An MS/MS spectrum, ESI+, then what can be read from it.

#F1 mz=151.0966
77.9990;97 | 87.0041;373 | 89.0598;999 = C4H9O2+ (C2H6O2 lost) | 100.0244;81 | 105.0031;44 | 110.0202;42 | 113.9636;187 | 128.0193;160 | 131.9743;70 | 151.0969;46 = precursor
ID: Ion formula C6H15O4+; adduct and structure open. Class: Organooxygen compounds. May be an in-source fragment. Confidence 1.00. Observed at 319 s.

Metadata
Source given for the study: environmental samples
Mass spectrometer: Q Exactive
Preparation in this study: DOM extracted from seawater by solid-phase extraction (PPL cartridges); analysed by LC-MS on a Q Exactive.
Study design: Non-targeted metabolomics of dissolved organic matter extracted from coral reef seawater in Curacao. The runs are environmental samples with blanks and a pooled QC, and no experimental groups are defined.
Sample metadata: setting: coral reef; method: Q Exactive LC-MS; material: coral reef seawater dissolved organic matter; extract: solid-phase extraction (PPL)
Data set: DOM - Curacao Coral Reef
